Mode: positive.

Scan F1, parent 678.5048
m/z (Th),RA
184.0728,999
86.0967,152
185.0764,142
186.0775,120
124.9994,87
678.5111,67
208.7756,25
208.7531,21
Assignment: Fragments are those of a phosphatidylcholine. Mass fits PC 28:0, C36H72NO8P, as [M+H]+. Retention time: 8.0 min.
Peak assignments: m/z 678.5111 C36H73NO8P+ precursor | m/z 184.0728 C5H15NO4P+ | m/z 124.9994 C2H6O4P+ | m/z 86.0967 C5H12N+

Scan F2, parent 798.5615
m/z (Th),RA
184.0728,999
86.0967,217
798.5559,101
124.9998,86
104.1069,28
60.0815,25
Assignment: [M+H]+ of PC 36:4;O, C44H80NO9P. Confidence 0.97. Retention time: 8.0 min.
Peak assignments: m/z 798.5559 C44H81NO9P+ precursor | m/z 184.0728 C5H15NO4P+ | m/z 124.9998 C2H6O4P+ | m/z 86.0967 C5H12N+

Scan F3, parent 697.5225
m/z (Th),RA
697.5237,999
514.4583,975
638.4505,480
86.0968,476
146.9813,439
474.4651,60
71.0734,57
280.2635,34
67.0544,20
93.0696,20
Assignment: [M+Na]+ of SM 32:1;O2, C37H75N2O6P. Confidence 0.98. Retention time: 8.1 min.
Peak assignments: m/z 697.5237 C37H75N2NaO6P+ precursor | m/z 638.4505 C34H66NNaO6P+ (C3H9N lost) | m/z 514.4583 C32H61NNaO2+ | m/z 474.4651 C30H61NNaO+ | m/z 146.9813 C2H5NaO4P+ | m/z 86.0968 C5H12N+

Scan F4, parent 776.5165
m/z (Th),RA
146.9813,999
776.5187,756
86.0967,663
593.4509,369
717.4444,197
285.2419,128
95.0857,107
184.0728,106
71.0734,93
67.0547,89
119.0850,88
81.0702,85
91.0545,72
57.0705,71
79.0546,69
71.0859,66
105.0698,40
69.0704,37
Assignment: Ion formula C42H76NNaO8P+; adduct and structure open. Class: Glycerophospholipids. Confidence 0.99. Retention time: 8.1 min.
Peak assignments: m/z 776.5187 C42H76NNaO8P+ precursor | m/z 717.4444 C39H67NaO8P+ (C3H9N lost) | m/z 285.2419 C17H33O3+ | m/z 146.9813 C2H5NaO4P+ | m/z 119.0850 C9H11+ | m/z 105.0698 C8H9+ | m/z 95.0857 C7H11+ | m/z 91.0545 C7H7+ | m/z 86.0967 C5H12N+ | m/z 81.0702 C6H9+ | m/z 79.0546 C6H7+ | m/z 71.0859 C5H11+ | m/z 67.0547 C5H7+ | m/z 57.0705 C4H9+

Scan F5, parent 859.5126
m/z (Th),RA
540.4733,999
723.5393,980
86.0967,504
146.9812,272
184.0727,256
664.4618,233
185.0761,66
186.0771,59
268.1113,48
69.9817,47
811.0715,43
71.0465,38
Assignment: No confident match or formula. Retention time: 8.2 min.

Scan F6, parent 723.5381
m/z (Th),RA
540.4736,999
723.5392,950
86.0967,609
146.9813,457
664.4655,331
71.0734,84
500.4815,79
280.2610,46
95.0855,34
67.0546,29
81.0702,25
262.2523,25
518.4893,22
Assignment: Ion formula C39H77N2NaO6P+; adduct and structure open. Confidence 0.99. May be an in-source fragment of F5. Retention time: 8.2 min.
Peak assignments: m/z 723.5392 C39H77N2NaO6P+ precursor | m/z 664.4655 C36H68NNaO6P+ (C3H9N lost) | m/z 540.4736 C34H63NNaO2+ | m/z 280.2610 C16H35NNaO+ | m/z 146.9813 C2H5NaO4P+ | m/z 86.0967 C5H12N+

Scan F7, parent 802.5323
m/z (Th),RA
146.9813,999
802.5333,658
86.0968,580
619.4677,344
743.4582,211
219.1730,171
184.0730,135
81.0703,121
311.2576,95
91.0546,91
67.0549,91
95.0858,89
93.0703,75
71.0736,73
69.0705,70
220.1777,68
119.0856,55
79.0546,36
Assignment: [M+Na]+ of PC 36:5, C44H78NO8P. Confidence 0.91. Retention time: 8.2 min.
Peak assignments: m/z 802.5333 C44H78NNaO8P+ precursor | m/z 311.2576 C19H35O3+ | m/z 219.1730 C13H24NaO+ | m/z 146.9813 C2H5NaO4P+ | m/z 119.0856 C9H11+ | m/z 95.0858 C7H11+ | m/z 93.0703 C7H9+ | m/z 91.0546 C7H7+ | m/z 86.0968 C5H12N+ | m/z 81.0703 C6H9+ | m/z 69.0705 C5H9+ | m/z 67.0549 C5H7+

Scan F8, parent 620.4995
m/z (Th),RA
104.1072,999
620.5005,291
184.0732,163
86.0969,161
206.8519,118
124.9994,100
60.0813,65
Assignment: [M+H]+ of LPC O-26:1, C34H70NO6P. Confidence 0.97. Retention time: 8.2 min.
Peak assignments: m/z 620.5005 C34H71NO6P+ precursor | m/z 184.0732 C5H15NO4P+ | m/z 124.9994 C2H6O4P+ | m/z 104.1072 C5H14NO+ | m/z 86.0969 C5H12N+ | m/z 60.0813 C3H10N+

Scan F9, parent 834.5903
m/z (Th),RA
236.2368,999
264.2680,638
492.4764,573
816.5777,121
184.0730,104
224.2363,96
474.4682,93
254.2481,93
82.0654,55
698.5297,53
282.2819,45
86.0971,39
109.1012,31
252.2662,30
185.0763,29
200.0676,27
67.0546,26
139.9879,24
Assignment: Likely formula C44H83NO13 ([M+H]+, ion C44H84NO13+). Confidence 0.96. Retention time: 8.2 min.
Peak assignments: m/z 492.4764 C32H62NO2+ | m/z 474.4682 C32H60NO+ | m/z 264.2680 C18H34N+ | m/z 254.2481 C16H32NO+ | m/z 236.2368 C16H30N+ | m/z 184.0730 C9H12O4+• | m/z 82.0654 C5H8N+

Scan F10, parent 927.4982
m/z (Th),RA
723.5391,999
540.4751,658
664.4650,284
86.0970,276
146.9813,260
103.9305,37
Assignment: No confident match or formula. Retention time: 8.2 min.

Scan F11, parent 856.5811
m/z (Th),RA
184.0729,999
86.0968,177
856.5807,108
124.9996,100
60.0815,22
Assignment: phosphatidylcholine; PC 42:9; C50H82NO8P; [M+H]+. Retention time: 8.3 min.
Peak assignments: m/z 856.5807 C50H83NO8P+ precursor | m/z 184.0729 C5H15NO4P+ | m/z 124.9996 C2H6O4P+ | m/z 86.0968 C5H12N+

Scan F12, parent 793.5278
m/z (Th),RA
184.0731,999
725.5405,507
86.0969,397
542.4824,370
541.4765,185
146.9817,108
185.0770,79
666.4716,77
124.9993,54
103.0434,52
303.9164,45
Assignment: Unassigned. Retention time: 8.3 min.

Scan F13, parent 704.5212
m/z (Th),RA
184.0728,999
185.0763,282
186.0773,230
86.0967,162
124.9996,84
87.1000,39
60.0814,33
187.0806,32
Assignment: Level 3: PC 30:1 | C38H74NO8P | [M+H]+. Retention time: 8.3 min.
Peak assignments: m/z 184.0728 C5H15NO4P+ | m/z 124.9996 C2H6O4P+ | m/z 86.0967 C5H12N+

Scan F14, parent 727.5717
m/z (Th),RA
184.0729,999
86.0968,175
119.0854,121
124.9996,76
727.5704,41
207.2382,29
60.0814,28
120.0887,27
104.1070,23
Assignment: Fragments are those of a sphingomyelin. Mass fits SM 36:3;O2, C41H79N2O6P, as [M+H]+. Retention time: 8.3 min.
Peak assignments: m/z 727.5704 C41H80N2O6P+ precursor | m/z 184.0729 C5H15NO4P+ | m/z 124.9996 C2H6O4P+ | m/z 119.0854 C9H11+ | m/z 86.0968 C5H12N+

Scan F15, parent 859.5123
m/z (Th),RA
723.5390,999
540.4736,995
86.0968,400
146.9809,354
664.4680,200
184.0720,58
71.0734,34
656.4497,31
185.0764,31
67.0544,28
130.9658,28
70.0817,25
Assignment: No confident match or formula. Retention time: 8.4 min.

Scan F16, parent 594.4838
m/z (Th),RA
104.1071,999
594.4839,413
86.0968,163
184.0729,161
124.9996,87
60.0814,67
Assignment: Ion formula C32H69NO6P+; adduct and structure open. Class: Glycerophospholipids. Confidence 1.00. Retention time: 8.5 min.
Peak assignments: m/z 594.4839 C32H69NO6P+ precursor | m/z 184.0729 C5H15NO4P+ | m/z 124.9996 C2H6O4P+ | m/z 104.1071 C5H14NO+ | m/z 86.0968 C5H12N+ | m/z 60.0814 C3H10N+

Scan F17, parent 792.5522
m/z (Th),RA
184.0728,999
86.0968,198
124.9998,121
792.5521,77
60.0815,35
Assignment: Ion formula C45H79NO8P+; adduct and structure open. Class: Glycerophospholipids. Confidence 0.99. Retention time: 8.5 min.
Peak assignments: m/z 792.5521 C45H79NO8P+ precursor | m/z 184.0728 C5H15NO4P+ | m/z 124.9998 C2H6O4P+ | m/z 86.0968 C5H12N+

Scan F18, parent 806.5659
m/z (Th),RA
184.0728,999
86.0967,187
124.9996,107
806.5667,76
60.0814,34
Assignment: Level 3: PC 38:6 | C46H80NO8P | [M+H]+. Retention time: 8.6 min.
Peak assignments: m/z 806.5667 C46H81NO8P+ precursor | m/z 184.0728 C5H15NO4P+ | m/z 124.9996 C2H6O4P+ | m/z 86.0967 C5H12N+

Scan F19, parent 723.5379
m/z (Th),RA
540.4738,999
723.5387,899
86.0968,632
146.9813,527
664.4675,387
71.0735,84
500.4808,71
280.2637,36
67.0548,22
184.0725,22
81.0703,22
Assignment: [M+Na]+ of SM 34:2;O2, C39H77N2O6P. Confidence 0.98. Retention time: 8.6 min.
Peak assignments: m/z 723.5387 C39H77N2NaO6P+ precursor | m/z 664.4675 C36H68NNaO6P+ (C3H9N lost) | m/z 540.4738 C34H63NNaO2+ | m/z 500.4808 C32H63NNaO+ | m/z 146.9813 C2H5NaO4P+ | m/z 86.0968 C5H12N+

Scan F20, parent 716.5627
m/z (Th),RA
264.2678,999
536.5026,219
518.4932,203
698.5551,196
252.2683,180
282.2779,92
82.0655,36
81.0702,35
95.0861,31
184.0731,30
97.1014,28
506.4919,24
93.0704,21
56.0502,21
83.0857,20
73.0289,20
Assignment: Lipid HexCer 34:1;O3 (C40H77NO9, [M+H]+), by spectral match. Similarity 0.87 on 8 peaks. Retention time: 8.6 min.
Peak assignments: m/z 536.5026 C34H66NO3+ | m/z 506.4919 C33H64NO2+ | m/z 264.2678 C18H34N+ | m/z 252.2683 C17H34N+

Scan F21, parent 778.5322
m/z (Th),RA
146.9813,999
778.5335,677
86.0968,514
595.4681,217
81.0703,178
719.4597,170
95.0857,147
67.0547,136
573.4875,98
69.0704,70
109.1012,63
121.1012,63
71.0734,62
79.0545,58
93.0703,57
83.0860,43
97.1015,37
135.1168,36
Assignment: Ion formula C42H78NNaO8P+; adduct and structure open. Class: Glycerophospholipids. Confidence 0.94. Retention time: 8.7 min.
Peak assignments: m/z 778.5335 C42H78NNaO8P+ precursor | m/z 719.4597 C39H69NaO8P+ (C3H9N lost) | m/z 146.9813 C2H5NaO4P+ | m/z 121.1012 C9H13+ | m/z 109.1012 C8H13+ | m/z 95.0857 C7H11+ | m/z 93.0703 C7H9+ | m/z 86.0968 C5H12N+ | m/z 83.0860 C6H11+ | m/z 81.0703 C6H9+ | m/z 79.0545 C6H7+ | m/z 69.0704 C5H9+ | m/z 67.0547 C5H7+

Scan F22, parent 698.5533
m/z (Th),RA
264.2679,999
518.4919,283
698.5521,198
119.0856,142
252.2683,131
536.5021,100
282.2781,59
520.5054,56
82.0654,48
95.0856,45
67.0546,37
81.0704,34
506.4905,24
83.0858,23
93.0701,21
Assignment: Level 3: HexCer 18:1;O2/16:1 | C40H75NO8 | [M+H]+. Double-bond positions are not determined. May be an in-source fragment of F20. Retention time: 8.7 min.
Peak assignments: m/z 698.5521 C40H76NO8+ precursor | m/z 536.5021 C34H66NO3+ | m/z 518.4919 C34H64NO2+ | m/z 264.2679 C18H34N+ | m/z 252.2683 C17H34N+ | m/z 119.0856 C9H11+ | m/z 95.0856 C7H11+ | m/z 82.0654 C5H8N+

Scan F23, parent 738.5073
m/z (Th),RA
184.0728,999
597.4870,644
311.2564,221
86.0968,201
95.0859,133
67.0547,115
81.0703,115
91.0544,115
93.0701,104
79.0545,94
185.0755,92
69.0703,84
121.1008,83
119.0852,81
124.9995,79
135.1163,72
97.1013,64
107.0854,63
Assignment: Ion formula C41H73NO8P+; adduct and structure open. Confidence 0.98. Retention time: 8.8 min.
Peak assignments: m/z 184.0728 C5H15NO4P+ | m/z 135.1163 C10H15+ | m/z 124.9995 C2H6O4P+ | m/z 121.1008 C9H13+ | m/z 119.0852 C9H11+ | m/z 107.0854 C8H11+ | m/z 97.1013 C7H13+ | m/z 95.0859 C7H11+ | m/z 93.0701 C7H9+ | m/z 91.0544 C7H7+ | m/z 86.0968 C5H12N+ | m/z 81.0703 C6H9+ | m/z 79.0545 C6H7+ | m/z 69.0703 C5H9+ | m/z 67.0547 C5H7+

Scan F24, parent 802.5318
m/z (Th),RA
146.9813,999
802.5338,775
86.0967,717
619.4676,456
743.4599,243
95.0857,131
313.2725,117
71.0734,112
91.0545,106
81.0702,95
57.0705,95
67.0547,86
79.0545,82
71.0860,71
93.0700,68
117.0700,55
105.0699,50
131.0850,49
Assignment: Ion formula C44H78NNaO8P+; adduct and structure open. Confidence 0.94. Retention time: 8.8 min.
Peak assignments: m/z 802.5338 C44H78NNaO8P+ precursor | m/z 743.4599 C41H69NaO8P+ (C3H9N lost) | m/z 146.9813 C2H5NaO4P+ | m/z 131.0850 C10H11+ | m/z 117.0700 C9H9+ | m/z 105.0699 C8H9+ | m/z 95.0857 C7H11+ | m/z 93.0700 C7H9+ | m/z 91.0545 C7H7+ | m/z 86.0967 C5H12N+ | m/z 81.0702 C6H9+ | m/z 79.0545 C6H7+ | m/z 71.0860 C5H11+ | m/z 67.0547 C5H7+ | m/z 57.0705 C4H9+

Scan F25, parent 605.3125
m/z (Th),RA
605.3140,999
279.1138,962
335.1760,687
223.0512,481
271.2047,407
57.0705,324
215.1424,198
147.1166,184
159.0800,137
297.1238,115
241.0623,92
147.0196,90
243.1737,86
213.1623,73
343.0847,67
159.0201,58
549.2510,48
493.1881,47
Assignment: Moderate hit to Bis (2,4-di-tert-butylphenyl) pentaerythritol diphosphite, CC(C)(C)c1ccc(OP2OCC3(CO2)COP(Oc2ccc(C(C)(C)C)cc2C(C)(C)C)OC3)c(C(C)(C)C)c1; C33H50O6P2 as [M+H]+. The formula is firmer than the structure. Retention time: 8.9 min.
Peak assignments: m/z 605.3140 C33H51O6P2+ precursor | m/z 279.1138 C15H20O3P+ | m/z 243.1737 C17H23O+ | m/z 223.0512 C11H12O3P+ | m/z 215.1424 C15H19O+ | m/z 159.0800 C11H11O+ | m/z 159.0201 C6H8O3P+ | m/z 147.1166 C11H15+ | m/z 57.0705 C4H9+

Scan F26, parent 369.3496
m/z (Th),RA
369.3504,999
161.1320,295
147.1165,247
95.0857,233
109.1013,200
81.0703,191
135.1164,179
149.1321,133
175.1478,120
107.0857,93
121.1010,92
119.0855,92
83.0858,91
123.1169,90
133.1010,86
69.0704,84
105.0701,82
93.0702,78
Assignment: Ion formula C27H45+; adduct and structure open. Confidence 1.00. Retention time: 8.9 min.
Peak assignments: m/z 369.3504 C27H45+ precursor | m/z 175.1478 C13H19+ | m/z 161.1320 C12H17+ | m/z 149.1321 C11H17+ | m/z 147.1165 C11H15+ | m/z 135.1164 C10H15+ | m/z 133.1010 C10H13+ | m/z 123.1169 C9H15+ | m/z 121.1010 C9H13+ | m/z 119.0855 C9H11+ | m/z 109.1013 C8H13+ | m/z 107.0857 C8H11+ | m/z 105.0701 C8H9+ | m/z 95.0857 C7H11+ | m/z 93.0702 C7H9+ | m/z 83.0858 C6H11+ | m/z 81.0703 C6H9+ | m/z 69.0704 C5H9+

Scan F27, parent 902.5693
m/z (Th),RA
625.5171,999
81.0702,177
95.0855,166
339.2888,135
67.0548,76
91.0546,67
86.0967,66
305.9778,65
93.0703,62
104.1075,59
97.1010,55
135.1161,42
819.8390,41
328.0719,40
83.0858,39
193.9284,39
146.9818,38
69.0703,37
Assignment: Likely formula C47H81O13P ([M+NH4]+, ion C47H85NO13P+). Class: Glycerophospholipids. Confidence 0.91. Retention time: 9.0 min.
Peak assignments: m/z 339.2888 C21H39O3+ | m/z 135.1161 C10H15+ | m/z 97.1010 C7H13+ | m/z 95.0855 C7H11+ | m/z 93.0703 C7H9+ | m/z 91.0546 C7H7+ | m/z 81.0702 C6H9+ | m/z 67.0548 C5H7+

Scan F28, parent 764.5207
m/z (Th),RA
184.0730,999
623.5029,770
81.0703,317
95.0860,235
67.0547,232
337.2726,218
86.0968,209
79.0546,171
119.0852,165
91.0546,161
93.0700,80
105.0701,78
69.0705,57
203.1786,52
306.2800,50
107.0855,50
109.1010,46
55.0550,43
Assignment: Ion formula C43H75NO8P+; adduct and structure open. Confidence 1.00. Retention time: 9.0 min.
Peak assignments: m/z 623.5029 C41H67O4+ | m/z 337.2726 C21H37O3+ | m/z 306.2800 C20H36NO+ | m/z 203.1786 C15H23+ | m/z 184.0730 C5H15NO4P+ | m/z 119.0852 C9H11+ | m/z 109.1010 C8H13+ | m/z 107.0855 C8H11+ | m/z 105.0701 C8H9+ | m/z 95.0860 C7H11+ | m/z 93.0700 C7H9+ | m/z 91.0546 C7H7+ | m/z 86.0968 C5H12N+ | m/z 81.0703 C6H9+ | m/z 79.0546 C6H7+ | m/z 69.0705 C5H9+ | m/z 67.0547 C5H7+ | m/z 55.0550 C4H7+

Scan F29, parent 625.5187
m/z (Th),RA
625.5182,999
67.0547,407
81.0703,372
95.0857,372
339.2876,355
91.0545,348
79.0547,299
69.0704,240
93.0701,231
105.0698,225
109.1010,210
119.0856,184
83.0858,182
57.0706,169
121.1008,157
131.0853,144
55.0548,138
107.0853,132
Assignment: Likely formula C41H70O5 ([M+H-H2O]+, ion C41H69O4+). Class: Glycerolipids. Confidence 0.91. Retention time: 9.0 min.
Peak assignments: m/z 625.5182 C41H69O4+ precursor | m/z 131.0853 C10H11+ | m/z 121.1008 C9H13+ | m/z 119.0856 C9H11+ | m/z 109.1010 C8H13+ | m/z 107.0853 C8H11+ | m/z 105.0698 C8H9+ | m/z 95.0857 C7H11+ | m/z 93.0701 C7H9+ | m/z 91.0545 C7H7+ | m/z 83.0858 C6H11+ | m/z 81.0703 C6H9+ | m/z 79.0547 C6H7+ | m/z 69.0704 C5H9+ | m/z 67.0547 C5H7+ | m/z 57.0706 C4H9+ | m/z 55.0548 C4H7+

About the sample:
Organism or sample type: Homo sapiens
MS platform: Q-Exactive HF
Study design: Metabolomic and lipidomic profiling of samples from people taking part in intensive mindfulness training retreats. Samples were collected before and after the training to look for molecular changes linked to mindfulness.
Run details: time: after training; treatment: after mindfulness training
Study: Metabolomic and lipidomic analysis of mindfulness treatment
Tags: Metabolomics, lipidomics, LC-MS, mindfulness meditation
